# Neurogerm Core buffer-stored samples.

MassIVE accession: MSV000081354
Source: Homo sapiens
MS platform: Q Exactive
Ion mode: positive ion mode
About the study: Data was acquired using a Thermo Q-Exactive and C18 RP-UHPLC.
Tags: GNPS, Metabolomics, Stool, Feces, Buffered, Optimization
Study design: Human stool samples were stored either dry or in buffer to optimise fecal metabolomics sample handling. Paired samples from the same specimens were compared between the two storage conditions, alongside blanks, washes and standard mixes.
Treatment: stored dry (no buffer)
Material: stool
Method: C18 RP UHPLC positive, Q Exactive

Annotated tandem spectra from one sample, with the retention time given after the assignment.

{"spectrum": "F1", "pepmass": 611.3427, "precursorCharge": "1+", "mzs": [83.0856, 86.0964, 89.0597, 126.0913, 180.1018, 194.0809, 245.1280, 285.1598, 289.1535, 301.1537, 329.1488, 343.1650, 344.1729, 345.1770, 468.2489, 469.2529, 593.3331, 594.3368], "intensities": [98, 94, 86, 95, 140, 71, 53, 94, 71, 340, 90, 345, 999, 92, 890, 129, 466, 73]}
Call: Ion C33H47N4O7+, likely [M+H]+ of C33H46N4O7; structure open. Class: Tetrapyrroles and derivatives. Confidence 0.97. It comes off at 3.7 min.
Annotated peaks: m/z 593.3331 C33H45N4O6+ | m/z 468.2489 C26H34N3O5+ | m/z 344.1729 C19H24N2O4+• | m/z 343.1650 C19H23N2O4+ | m/z 329.1488 C18H21N2O4+ | m/z 301.1537 C17H21N2O3+ | m/z 289.1535 C16H21N2O3+ | m/z 285.1598 C17H21N2O2+ | m/z 245.1280 C14H17N2O2+ | m/z 194.0809 C10H12NO3+ | m/z 180.1018 C10H14NO2+ | m/z 126.0913 C7H12NO+ | m/z 86.0964 C5H12N+ | m/z 83.0856 C6H11+

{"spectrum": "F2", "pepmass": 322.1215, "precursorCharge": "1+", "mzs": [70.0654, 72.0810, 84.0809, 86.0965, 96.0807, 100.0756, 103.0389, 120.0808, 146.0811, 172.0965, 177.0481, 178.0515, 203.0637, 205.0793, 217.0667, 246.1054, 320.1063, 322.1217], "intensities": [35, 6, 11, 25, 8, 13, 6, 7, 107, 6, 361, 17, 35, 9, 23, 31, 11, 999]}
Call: Ion C15H20N3O3S+, likely [M+H]+ of C15H19N3O3S; structure open. Confidence 0.99. It comes off at 3.0 min.
Chance of each structure for C15H19N3O3S [M+H]+: O=C(O)COCCN1CCN(c2nsc3ccccc23)CC1 (in silico): 0.23 | not listed: 0.77
Annotated peaks: m/z 322.1217 precursor | m/z 246.1054 C13H16N3S+ | m/z 203.0637 C11H11N2S+ | m/z 177.0481 C9H9N2S+ | m/z 146.0811 C6H12NO3+ | m/z 86.0965 C5H12N+ | m/z 70.0654 C4H8N+

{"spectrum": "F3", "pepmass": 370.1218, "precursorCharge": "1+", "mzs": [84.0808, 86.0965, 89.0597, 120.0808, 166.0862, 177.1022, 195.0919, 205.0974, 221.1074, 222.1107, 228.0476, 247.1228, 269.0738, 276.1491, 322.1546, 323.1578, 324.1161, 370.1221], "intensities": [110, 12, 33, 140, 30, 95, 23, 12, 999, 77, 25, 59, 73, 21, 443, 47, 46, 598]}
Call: Ion C19H20N3O3S+, likely [M+H]+ of C19H19N3O3S; structure open. Confidence 0.96. It comes off at 3.2 min.
Chance of each structure for C19H19N3O3S [M+H]+: O=C(O)CN1CCN(C2=Nc3ccccc3S(=O)c3ccccc32)CC1 (in silico): 0.22 | not listed: 0.78
Annotated peaks: m/z 370.1221 precursor | m/z 324.1161 C18H18N3OS+ | m/z 322.1546 C19H20N3O2+ | m/z 269.0738 C15H13N2OS+ | m/z 247.1228 C17H15N2+ | m/z 221.1074 C15H13N2+ | m/z 177.1022 C10H13N2O+ | m/z 120.0808 C8H10N+ | m/z 84.0808 C5H10N+

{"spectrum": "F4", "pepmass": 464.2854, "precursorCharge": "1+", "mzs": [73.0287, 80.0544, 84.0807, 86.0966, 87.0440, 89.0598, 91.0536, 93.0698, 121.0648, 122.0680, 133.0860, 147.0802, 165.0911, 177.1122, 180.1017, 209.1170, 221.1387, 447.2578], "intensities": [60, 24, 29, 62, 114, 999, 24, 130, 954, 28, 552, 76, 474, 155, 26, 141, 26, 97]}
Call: The ion is C22H42NO9+. Class: Phenol ethers. Confidence 1.00. It comes off at 4.1 min.
Annotated peaks: m/z 447.2578 C22H39O9+ | m/z 209.1170 C12H17O3+ | m/z 177.1122 C8H17O4+ | m/z 165.0911 C10H13O2+ | m/z 147.0802 C10H11O+ | m/z 133.0860 C6H13O3+ | m/z 121.0648 C8H9O+ | m/z 93.0698 C7H9+ | m/z 89.0598 C4H9O2+ | m/z 87.0440 C4H7O2+ | m/z 73.0287 C3H5O2+

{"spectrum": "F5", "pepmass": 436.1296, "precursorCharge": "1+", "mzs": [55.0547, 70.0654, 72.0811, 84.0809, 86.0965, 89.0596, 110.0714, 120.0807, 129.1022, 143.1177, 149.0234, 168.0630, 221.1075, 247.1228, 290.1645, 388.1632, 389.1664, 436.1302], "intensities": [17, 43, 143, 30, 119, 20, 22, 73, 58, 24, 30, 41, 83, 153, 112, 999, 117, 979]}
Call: Ion C21H23N3NaO4S+, likely [M+Na]+ of C21H23N3O4S; structure open. Class: Benzothiazepines. This ion alone may not settle the call. Confidence 0.91. It comes off at 3.3 min.
Annotated peaks: m/z 436.1302 precursor | m/z 388.1632 C21H23N3NaO3+ | m/z 290.1645 C19H20N3+ | m/z 247.1228 C17H15N2+ | m/z 168.0630 C6H11NNaO3+ | m/z 129.1022 C6H13N2O+ | m/z 120.0807 C8H10N+ | m/z 86.0965 C5H12N+ | m/z 72.0811 C4H10N+ | m/z 70.0654 C4H8N+

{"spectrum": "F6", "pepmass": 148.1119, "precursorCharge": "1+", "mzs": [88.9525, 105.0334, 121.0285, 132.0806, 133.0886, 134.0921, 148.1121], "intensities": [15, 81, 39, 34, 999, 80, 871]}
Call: The ion is C10H14N+. Confidence 0.99. It comes off at 4.3 min.

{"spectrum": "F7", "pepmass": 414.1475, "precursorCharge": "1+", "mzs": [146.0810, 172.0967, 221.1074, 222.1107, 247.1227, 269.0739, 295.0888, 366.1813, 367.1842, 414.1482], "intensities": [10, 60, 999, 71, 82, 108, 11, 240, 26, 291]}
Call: Ion C21H24N3O4S+, likely [M+H]+ of C21H23N3O4S; structure open. Class: Benzothiazepines. Confidence 0.98. It comes off at 3.2 min.
Chance of each structure for C21H23N3O4S [M+H]+: O=C(O)COCCN1CCN(C2=Nc3ccccc3S(=O)c3ccccc32)CC1 (in silico): 0.20 | not listed: 0.80
Annotated peaks: m/z 414.1482 precursor | m/z 366.1813 C21H24N3O3+ | m/z 269.0739 C15H13N2OS+ | m/z 247.1227 C17H15N2+ | m/z 221.1074 C15H13N2+ | m/z 172.0967 C8H14NO3+

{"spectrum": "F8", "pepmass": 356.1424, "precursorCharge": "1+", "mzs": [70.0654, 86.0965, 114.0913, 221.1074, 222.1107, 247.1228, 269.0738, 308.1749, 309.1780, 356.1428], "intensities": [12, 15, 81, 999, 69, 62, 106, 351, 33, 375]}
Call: Ion C19H22N3O2S+, likely [M+H]+ of C19H21N3O2S; structure open. Class: Benzothiazepines. Confidence 0.98. It comes off at 3.1 min.
Chance of each structure for C19H21N3O2S [M+H]+: O=S1c2ccccc2N=C(N2CCN(CCO)CC2)c2ccccc21 (in silico): 0.22 | not listed: 0.78
Annotated peaks: m/z 356.1428 precursor | m/z 308.1749 C19H22N3O+ | m/z 269.0738 C15H13N2OS+ | m/z 247.1228 C17H15N2+ | m/z 221.1074 C15H13N2+ | m/z 114.0913 C6H12NO+

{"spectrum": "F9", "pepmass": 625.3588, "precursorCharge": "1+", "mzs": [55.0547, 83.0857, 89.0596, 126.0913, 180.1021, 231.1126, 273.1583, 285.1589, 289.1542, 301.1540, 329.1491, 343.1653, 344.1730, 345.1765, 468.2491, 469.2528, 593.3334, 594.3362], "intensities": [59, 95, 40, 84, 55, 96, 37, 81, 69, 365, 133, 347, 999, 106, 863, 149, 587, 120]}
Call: Ion C34H49N4O7+, likely [M+H]+ of C34H48N4O7; structure open. Confidence 0.97. It comes off at 3.9 min.
Annotated peaks: m/z 593.3334 C33H45N4O6+ | m/z 468.2491 C26H34N3O5+ | m/z 344.1730 C19H24N2O4+• | m/z 343.1653 C19H23N2O4+ | m/z 329.1491 C18H21N2O4+ | m/z 301.1540 C17H21N2O3+ | m/z 289.1542 C16H21N2O3+ | m/z 285.1589 C17H21N2O2+ | m/z 231.1126 C13H15N2O2+ | m/z 180.1021 C10H14NO2+ | m/z 126.0913 C7H12NO+ | m/z 83.0857 C6H11+ | m/z 55.0547 C4H7+

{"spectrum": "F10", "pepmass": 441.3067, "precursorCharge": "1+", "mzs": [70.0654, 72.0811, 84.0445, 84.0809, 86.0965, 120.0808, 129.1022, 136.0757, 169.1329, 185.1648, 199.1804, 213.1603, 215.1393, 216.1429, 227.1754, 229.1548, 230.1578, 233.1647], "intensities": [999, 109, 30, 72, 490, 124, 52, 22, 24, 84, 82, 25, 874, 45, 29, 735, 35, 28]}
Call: Ion C22H41N4O5+, likely [M+H]+ of C22H40N4O5; structure open. Class: Polypeptides. Confidence 0.98. It comes off at 3.0 min.
Chance of each structure for C22H40N4O5 [M+H]+: CCC(C)C(NC(=O)C(N)CC(C)C)C(=O)N1CCCC1C(=O)NC(C(=O)O)C(C)C (in silico): 0.04 | CC(C)CC(N)C(=O)NC(CC(C)C)C(=O)N1CCCC1C(=O)NC(C(=O)O)C(C)C (in silico): 0.03 | CCC(C)C(N)C(=O)NC(C(=O)N1CCCC1C(=O)NC(C(=O)O)C(C)C)C(C)CC (in silico): 0.03 | not listed: 0.90
Annotated peaks: m/z 229.1548 C11H21N2O3+ | m/z 215.1393 C10H19N2O3+ | m/z 199.1804 C11H23N2O+ | m/z 185.1648 C10H21N2O+ | m/z 129.1022 C6H13N2O+ | m/z 120.0808 C8H10N+ | m/z 86.0965 C5H12N+ | m/z 84.0809 C5H10N+ | m/z 72.0811 C4H10N+ | m/z 70.0654 C4H8N+

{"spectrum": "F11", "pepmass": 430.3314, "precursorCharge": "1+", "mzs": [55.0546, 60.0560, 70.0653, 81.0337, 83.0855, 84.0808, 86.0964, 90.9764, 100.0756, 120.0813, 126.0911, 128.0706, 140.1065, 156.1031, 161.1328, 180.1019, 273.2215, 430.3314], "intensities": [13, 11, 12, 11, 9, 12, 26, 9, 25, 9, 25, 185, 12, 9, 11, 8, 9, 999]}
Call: The ion is C27H44NO3+. Confidence 1.00. It comes off at 4.0 min.
Annotated peaks: m/z 430.3314 precursor | m/z 273.2215 C19H29O+ | m/z 180.1019 C10H14NO2+ | m/z 161.1328 C12H17+ | m/z 140.1065 C8H14NO+ | m/z 128.0706 C6H10NO2+ | m/z 126.0911 C7H12NO+ | m/z 120.0813 C8H10N+ | m/z 100.0756 C5H10NO+ | m/z 86.0964 C5H12N+ | m/z 84.0808 C5H10N+ | m/z 83.0855 C6H11+ | m/z 81.0337 C5H5O+ | m/z 70.0653 C4H8N+ | m/z 55.0546 C4H7+

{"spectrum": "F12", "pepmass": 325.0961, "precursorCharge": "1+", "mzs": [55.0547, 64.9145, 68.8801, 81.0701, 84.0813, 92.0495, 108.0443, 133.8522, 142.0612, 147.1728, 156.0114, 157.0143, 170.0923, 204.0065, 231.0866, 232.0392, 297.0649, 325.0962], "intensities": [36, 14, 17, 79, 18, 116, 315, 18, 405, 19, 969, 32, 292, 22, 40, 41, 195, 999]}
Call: Ion C13H17N4O4S+, likely [M+H]+ of C13H16N4O4S; structure open. Class: Benzene and substituted derivatives. Confidence 1.00. It comes off at 4.1 min.
Chance of each structure for C13H16N4O4S [M+H]+: CCOc1nc(NS(=O)(=O)c2ccc(N)cc2)cc(OC)n1 (in silico): 0.09 | CCOc1cc(NS(=O)(=O)c2ccc(N)cc2)nc(OC)n1 (in silico): 0.05 | CCOc1cc(OC)nc(NS(=O)(=O)c2ccc(N)cc2)n1 (in silico): 0.03 | not listed: 0.83
Annotated peaks: m/z 325.0962 precursor | m/z 297.0649 C11H13N4O4S+ | m/z 232.0392 C7H10N3O4S+ | m/z 170.0923 C7H12N3O2+ | m/z 156.0114 C6H6NO2S+ | m/z 142.0612 C5H8N3O2+ | m/z 108.0443 C6H6NO+ | m/z 92.0495 C6H6N+ | m/z 81.0701 C6H9+

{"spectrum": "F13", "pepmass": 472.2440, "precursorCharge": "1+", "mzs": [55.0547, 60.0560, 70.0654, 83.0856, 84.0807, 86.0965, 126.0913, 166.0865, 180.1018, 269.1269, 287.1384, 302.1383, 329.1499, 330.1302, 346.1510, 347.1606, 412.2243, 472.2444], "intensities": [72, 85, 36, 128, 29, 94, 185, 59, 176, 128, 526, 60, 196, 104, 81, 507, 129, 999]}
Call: Ion C25H34N3O6+, likely [M+H]+ of C25H33N3O6; structure open. Class: Tetrapyrroles and derivatives. Confidence 0.90. It comes off at 4.1 min.
Annotated peaks: m/z 472.2444 precursor | m/z 347.1606 C18H23N2O5+ | m/z 346.1510 C18H22N2O5+• | m/z 329.1499 C18H21N2O4+ | m/z 302.1383 C17H20NO4+ | m/z 287.1384 C16H19N2O3+ | m/z 269.1269 C13H19NO5+• | m/z 180.1018 C10H14NO2+ | m/z 166.0865 C9H12NO2+ | m/z 126.0913 C7H12NO+ | m/z 86.0965 C5H12N+ | m/z 84.0807 C5H10N+ | m/z 83.0856 C6H11+ | m/z 70.0654 C4H8N+ | m/z 55.0547 C4H7+

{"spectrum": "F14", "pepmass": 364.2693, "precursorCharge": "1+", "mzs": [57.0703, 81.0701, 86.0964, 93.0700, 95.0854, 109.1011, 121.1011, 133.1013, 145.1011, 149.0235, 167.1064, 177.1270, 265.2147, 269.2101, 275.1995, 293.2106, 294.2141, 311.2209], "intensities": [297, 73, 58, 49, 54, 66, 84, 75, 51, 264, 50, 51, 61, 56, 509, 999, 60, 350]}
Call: Ion C18H38NO6+, likely [M+NH4]+ of C18H34O6; structure open. Class: Fatty Acyls. Confidence 0.95. It comes off at 4.3 min.
Chance of each structure for C18H34O6 [M+NH4]+: Phloionic acid, O=C(O)CCCCCCCC(O)C(O)CCCCCCCC(=O)O: 0.23 | CCCCCC(O)C(O)C1OC1C(O)CCCCCCCC(=O)O: 0.05 | not listed: 0.72
Annotated peaks: m/z 311.2209 C18H31O4+ | m/z 293.2106 C18H29O3+ | m/z 275.1995 C18H27O2+ | m/z 269.2101 C16H29O3+ | m/z 177.1270 C12H17O+ | m/z 167.1064 C10H15O2+ | m/z 145.1011 C11H13+ | m/z 133.1013 C10H13+ | m/z 121.1011 C9H13+ | m/z 109.1011 C8H13+ | m/z 95.0854 C7H11+ | m/z 93.0700 C7H9+ | m/z 81.0701 C6H9+ | m/z 57.0703 C4H9+

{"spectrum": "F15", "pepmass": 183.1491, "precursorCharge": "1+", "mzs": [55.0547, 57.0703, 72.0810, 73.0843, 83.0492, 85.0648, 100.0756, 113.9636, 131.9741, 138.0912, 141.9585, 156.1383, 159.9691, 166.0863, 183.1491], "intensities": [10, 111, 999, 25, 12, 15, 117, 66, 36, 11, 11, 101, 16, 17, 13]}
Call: The ion is C10H19N2O+. Confidence 1.00. It comes off at 3.3 min.
Annotated peaks: m/z 183.1491 precursor | m/z 156.1383 C9H18NO+ | m/z 100.0756 C5H10NO+ | m/z 72.0810 C4H10N+ | m/z 57.0703 C4H9+

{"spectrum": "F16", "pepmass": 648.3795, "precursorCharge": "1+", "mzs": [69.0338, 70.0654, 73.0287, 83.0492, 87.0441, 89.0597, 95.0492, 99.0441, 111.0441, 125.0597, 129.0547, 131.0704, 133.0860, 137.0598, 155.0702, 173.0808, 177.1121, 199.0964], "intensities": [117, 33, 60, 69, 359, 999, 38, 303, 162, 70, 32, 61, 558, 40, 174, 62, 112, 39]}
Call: Ion C28H58NO15+, likely [M+NH4]+ of C28H54O15; structure open. Confidence 0.96. It comes off at 3.1 min.
Chance of each structure for C28H54O15 [M+NH4]+: OCCOCCOCCOCCOCCOCCOC1COC2C(OCCOCCOCCOCCOCCO)COC12 (in silico): 0.14 | not listed: 0.86
Annotated peaks: m/z 177.1121 C8H17O4+ | m/z 173.0808 C8H13O4+ | m/z 155.0702 C8H11O3+ | m/z 137.0598 C8H9O2+ | m/z 133.0860 C6H13O3+ | m/z 131.0704 C6H11O3+ | m/z 125.0597 C7H9O2+ | m/z 111.0441 C6H7O2+ | m/z 99.0441 C5H7O2+ | m/z 89.0597 C4H9O2+ | m/z 87.0441 C4H7O2+ | m/z 83.0492 C5H7O+ | m/z 73.0287 C3H5O2+ | m/z 69.0338 C4H5O+

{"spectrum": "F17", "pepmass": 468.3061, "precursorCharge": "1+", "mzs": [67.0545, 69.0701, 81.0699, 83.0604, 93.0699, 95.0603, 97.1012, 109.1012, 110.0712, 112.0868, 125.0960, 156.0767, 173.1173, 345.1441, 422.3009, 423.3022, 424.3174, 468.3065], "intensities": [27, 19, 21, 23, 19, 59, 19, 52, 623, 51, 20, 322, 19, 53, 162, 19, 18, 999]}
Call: Level 3: related to *NC(Cc1cnc[nH]1)C(=O)O with * = one 13:1 alkyl chain, with +C5H8O4 (+132.0423 Da). Formula C24H41N3O6, [M+H]+. Treat the relationship as a lead only. It comes off at 3.8 min.
Annotated peaks: m/z 468.3065 precursor | m/z 424.3174 C23H42N3O4+ | m/z 422.3009 C23H40N3O4+ | m/z 156.0767 C6H10N3O2+ | m/z 112.0868 C5H10N3+ | m/z 110.0712 C5H8N3+ | m/z 97.1012 C7H13+ | m/z 95.0603 C5H7N2+ | m/z 83.0604 C4H7N2+ | m/z 69.0701 C5H9+

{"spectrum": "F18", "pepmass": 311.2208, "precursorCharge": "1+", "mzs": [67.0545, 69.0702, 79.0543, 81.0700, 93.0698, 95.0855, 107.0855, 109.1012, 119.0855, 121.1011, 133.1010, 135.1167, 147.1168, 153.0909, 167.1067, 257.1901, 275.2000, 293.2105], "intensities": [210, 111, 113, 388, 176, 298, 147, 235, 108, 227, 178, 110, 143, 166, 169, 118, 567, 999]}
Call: The ion is C18H31O4+. Class: Fatty Acyls. Confidence 1.00. It comes off at 4.3 min.
Annotated peaks: m/z 293.2105 C18H29O3+ | m/z 275.2000 C18H27O2+ | m/z 257.1901 C18H25O+ | m/z 167.1067 C10H15O2+ | m/z 153.0909 C9H13O2+ | m/z 147.1168 C11H15+ | m/z 135.1167 C10H15+ | m/z 133.1010 C10H13+ | m/z 121.1011 C9H13+ | m/z 119.0855 C9H11+ | m/z 109.1012 C8H13+ | m/z 107.0855 C8H11+ | m/z 95.0855 C7H11+ | m/z 93.0698 C7H9+ | m/z 81.0700 C6H9+ | m/z 79.0543 C6H7+ | m/z 69.0702 C5H9+ | m/z 67.0545 C5H7+

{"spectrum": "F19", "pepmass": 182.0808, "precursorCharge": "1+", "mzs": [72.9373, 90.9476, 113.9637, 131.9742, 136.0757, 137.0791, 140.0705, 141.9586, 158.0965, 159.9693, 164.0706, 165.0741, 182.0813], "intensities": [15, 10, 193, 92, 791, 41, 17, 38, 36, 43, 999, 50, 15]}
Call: Ion C9H12NO3+, likely [M+H]+ of C9H11NO3; structure open. Confidence 0.90. It comes off at 3.1 min.
Annotated peaks: m/z 182.0813 precursor | m/z 164.0706 C9H10NO2+ | m/z 136.0757 C8H10NO+

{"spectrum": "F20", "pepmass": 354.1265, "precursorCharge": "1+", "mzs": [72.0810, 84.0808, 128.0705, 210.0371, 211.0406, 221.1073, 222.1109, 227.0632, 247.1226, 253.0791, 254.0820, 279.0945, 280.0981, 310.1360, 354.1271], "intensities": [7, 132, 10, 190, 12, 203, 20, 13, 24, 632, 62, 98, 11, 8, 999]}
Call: Ion C19H20N3O2S+, likely [M+H]+ of C19H19N3O2S; structure open. Class: Benzothiazepines. Confidence 0.99. It comes off at 3.4 min.
Chance of each structure for C19H19N3O2S [M+H]+: O=C(O)CN1CCN(C2=Nc3ccccc3Sc3ccccc32)CC1 (in silico): 0.20 | not listed: 0.80
Annotated peaks: m/z 354.1271 precursor | m/z 279.0945 C17H15N2S+ | m/z 253.0791 C15H13N2S+ | m/z 221.1073 C15H13N2+ | m/z 210.0371 C13H8NS+ | m/z 84.0808 C5H10N+

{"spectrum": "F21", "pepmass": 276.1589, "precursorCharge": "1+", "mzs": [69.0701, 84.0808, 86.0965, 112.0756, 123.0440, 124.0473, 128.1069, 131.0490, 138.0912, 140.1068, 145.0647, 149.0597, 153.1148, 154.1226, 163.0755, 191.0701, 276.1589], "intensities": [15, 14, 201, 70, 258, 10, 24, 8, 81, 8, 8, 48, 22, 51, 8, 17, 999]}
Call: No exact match. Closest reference: Piperanine, O=C(C=CCCc1ccc2c(c1)OCO2)N1CCCCC1 ([M+H]+ 288.1594), shifted by -12.0000 (-C). Ion C16H22NO3+, neutral C16H21NO3. It comes off at 4.0 min.
Annotated peaks: m/z 276.1589 precursor | m/z 191.0701 C11H11O3+ | m/z 163.0755 C10H11O2+ | m/z 154.1226 C9H16NO+ | m/z 149.0597 C9H9O2+ | m/z 145.0647 C10H9O+ | m/z 140.1068 C8H14NO+ | m/z 138.0912 C8H12NO+ | m/z 131.0490 C9H7O+ | m/z 128.1069 C7H14NO+ | m/z 123.0440 C7H7O2+ | m/z 112.0756 C6H10NO+ | m/z 86.0965 C5H12N+ | m/z 84.0808 C5H10N+ | m/z 69.0701 C5H9+

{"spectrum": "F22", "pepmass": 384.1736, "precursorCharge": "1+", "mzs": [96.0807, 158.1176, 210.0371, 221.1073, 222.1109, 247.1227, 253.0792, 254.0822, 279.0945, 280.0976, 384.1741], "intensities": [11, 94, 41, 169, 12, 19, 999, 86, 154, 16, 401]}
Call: Quetiapine, C21H25N3O2S, [M+H]+, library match (level 2). SMILES OCCOCCN1CCN(C2=Nc3ccccc3Sc3ccccc32)CC1. (Organoheterocyclic compounds > Benzothiazepines). It comes off at 3.6 min.
Annotated peaks: m/z 384.1741 precursor | m/z 279.0945 C17H15N2S+ | m/z 253.0792 C15H13N2S+ | m/z 247.1227 C17H15N2+ | m/z 221.1073 C15H13N2+ | m/z 210.0371 C13H8NS+ (*C1=Nc2ccccc2Sc2ccccc21) | m/z 158.1176 C8H16NO2+

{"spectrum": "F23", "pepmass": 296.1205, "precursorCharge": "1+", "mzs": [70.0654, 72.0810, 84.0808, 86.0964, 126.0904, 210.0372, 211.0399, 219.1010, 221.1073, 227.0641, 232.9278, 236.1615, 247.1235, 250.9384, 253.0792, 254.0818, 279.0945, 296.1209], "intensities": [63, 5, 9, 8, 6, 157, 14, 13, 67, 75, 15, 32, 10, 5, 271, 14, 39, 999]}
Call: C17H17N3S, [M+H]+, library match (level 2). SMILES c1ccc2c(c1)N=C(N1CCNCC1)c1ccccc1S2. Class: Organoheterocyclic compounds > Benzothiazepines. It comes off at 3.4 min.
Annotated peaks: m/z 296.1209 precursor | m/z 279.0945 C17H15N2S+ | m/z 253.0792 C15H13N2S+ | m/z 247.1235 C17H15N2+ | m/z 227.0641 C13H11N2S+ | m/z 221.1073 C15H13N2+ | m/z 210.0372 C13H8NS+ (*C1=Nc2ccccc2Sc2ccccc21) | m/z 70.0654 C4H8N+

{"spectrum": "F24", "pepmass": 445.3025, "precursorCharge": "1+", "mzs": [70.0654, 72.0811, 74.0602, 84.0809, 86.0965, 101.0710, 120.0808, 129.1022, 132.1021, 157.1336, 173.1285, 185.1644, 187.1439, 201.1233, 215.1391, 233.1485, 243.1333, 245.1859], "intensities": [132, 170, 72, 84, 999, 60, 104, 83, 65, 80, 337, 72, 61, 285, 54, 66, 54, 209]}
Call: Ion C21H41N4O6+, likely [M+H]+ of C21H40N4O6; structure open. Confidence 0.95. It comes off at 3.0 min.
Annotated peaks: m/z 245.1859 C12H25N2O3+ | m/z 243.1333 C11H19N2O4+ | m/z 233.1485 C10H21N2O4+ | m/z 215.1391 C10H19N2O3+ | m/z 201.1233 C9H17N2O3+ | m/z 187.1439 C9H19N2O2+ | m/z 185.1644 C10H21N2O+ | m/z 173.1285 C8H17N2O2+ | m/z 157.1336 C8H17N2O+ | m/z 132.1021 C6H14NO2+ | m/z 129.1022 C6H13N2O+ | m/z 120.0808 C8H10N+ | m/z 101.0710 C4H9N2O+ | m/z 86.0965 C5H12N+ | m/z 84.0809 C5H10N+ | m/z 74.0602 C3H8NO+ | m/z 72.0811 C4H10N+ | m/z 70.0654 C4H8N+

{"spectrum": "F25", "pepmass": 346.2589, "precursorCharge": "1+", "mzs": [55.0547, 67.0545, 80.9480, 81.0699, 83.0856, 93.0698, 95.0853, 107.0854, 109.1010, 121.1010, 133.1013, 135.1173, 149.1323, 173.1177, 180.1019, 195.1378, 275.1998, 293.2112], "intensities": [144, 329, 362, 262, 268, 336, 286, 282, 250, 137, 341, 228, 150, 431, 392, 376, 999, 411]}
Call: The ion is C18H36NO5+. Class: Fatty Acyls. Confidence 1.00. It comes off at 4.2 min.
Annotated peaks: m/z 293.2112 C18H29O3+ | m/z 275.1998 C18H27O2+ | m/z 180.1019 C10H14NO2+ | m/z 173.1177 C9H17O3+ | m/z 149.1323 C11H17+ | m/z 135.1173 C10H15+ | m/z 133.1013 C10H13+ | m/z 121.1010 C9H13+ | m/z 109.1010 C8H13+ | m/z 107.0854 C8H11+ | m/z 95.0853 C7H11+ | m/z 93.0698 C7H9+ | m/z 83.0856 C6H11+ | m/z 81.0699 C6H9+ | m/z 67.0545 C5H7+ | m/z 55.0547 C4H7+

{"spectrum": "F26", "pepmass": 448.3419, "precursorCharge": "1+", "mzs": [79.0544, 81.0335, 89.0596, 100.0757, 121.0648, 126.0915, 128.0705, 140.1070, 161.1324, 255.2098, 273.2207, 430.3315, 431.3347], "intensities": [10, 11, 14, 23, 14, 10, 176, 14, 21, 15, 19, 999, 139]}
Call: The ion is C27H46NO4+. Class: Steroids and steroid derivatives. Confidence 1.00. It comes off at 4.0 min.
Annotated peaks: m/z 430.3315 C27H44NO3+ | m/z 128.0705 C6H10NO2+

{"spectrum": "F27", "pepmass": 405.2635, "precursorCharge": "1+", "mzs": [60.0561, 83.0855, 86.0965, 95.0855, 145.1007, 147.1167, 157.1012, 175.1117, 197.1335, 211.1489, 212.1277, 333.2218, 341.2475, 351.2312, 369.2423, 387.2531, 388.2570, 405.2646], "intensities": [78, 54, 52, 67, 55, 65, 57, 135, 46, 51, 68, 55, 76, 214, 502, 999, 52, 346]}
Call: Ion formula probably C24H37O5+. This ion alone may not settle the call. Confidence 0.81. It comes off at 4.2 min.
Annotated peaks: m/z 405.2646 precursor | m/z 387.2531 C24H35O4+ | m/z 369.2423 C24H33O3+ | m/z 351.2312 C24H31O2+ | m/z 341.2475 C23H33O2+ | m/z 333.2218 C24H29O+ | m/z 211.1489 C16H19+ | m/z 175.1117 C12H15O+ | m/z 157.1012 C12H13+ | m/z 147.1167 C11H15+ | m/z 145.1007 C11H13+ | m/z 95.0855 C7H11+ | m/z 83.0855 C6H11+

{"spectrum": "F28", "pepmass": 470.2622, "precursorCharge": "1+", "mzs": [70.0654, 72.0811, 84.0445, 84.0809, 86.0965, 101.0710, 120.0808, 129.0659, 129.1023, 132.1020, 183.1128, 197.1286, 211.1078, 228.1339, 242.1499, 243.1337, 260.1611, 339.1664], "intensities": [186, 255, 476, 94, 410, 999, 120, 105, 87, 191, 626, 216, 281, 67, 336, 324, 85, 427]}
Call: Ion C21H36N5O7+, likely [M+H]+ of C21H35N5O7; structure open. Class: Polypeptides. Confidence 0.96. It comes off at 3.0 min.
Annotated peaks: m/z 339.1664 C15H23N4O5+ | m/z 260.1611 C11H22N3O4+ | m/z 243.1337 C11H19N2O4+ | m/z 242.1499 C11H20N3O3+ | m/z 228.1339 C10H18N3O3+ | m/z 211.1078 C10H15N2O3+ | m/z 197.1286 C10H17N2O2+ | m/z 183.1128 C9H15N2O2+ | m/z 132.1020 C6H14NO2+ | m/z 129.1023 C6H13N2O+ | m/z 129.0659 C5H9N2O2+ | m/z 120.0808 C8H10N+ | m/z 101.0710 C4H9N2O+ | m/z 86.0965 C5H12N+ | m/z 84.0809 C5H10N+ | m/z 84.0445 C4H6NO+ | m/z 72.0811 C4H10N+ | m/z 70.0654 C4H8N+

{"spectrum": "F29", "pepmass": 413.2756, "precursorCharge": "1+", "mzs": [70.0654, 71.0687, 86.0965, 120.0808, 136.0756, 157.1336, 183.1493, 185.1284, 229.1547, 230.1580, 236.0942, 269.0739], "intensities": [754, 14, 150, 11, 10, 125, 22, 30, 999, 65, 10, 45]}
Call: Ion C20H37N4O5+, likely [M+H]+ of C20H36N4O5; structure open. Class: Polypeptides. Confidence 0.99. It comes off at 3.0 min.
Annotated peaks: m/z 229.1547 C11H21N2O3+ | m/z 157.1336 C8H17N2O+ | m/z 86.0965 C5H12N+ | m/z 70.0654 C4H8N+
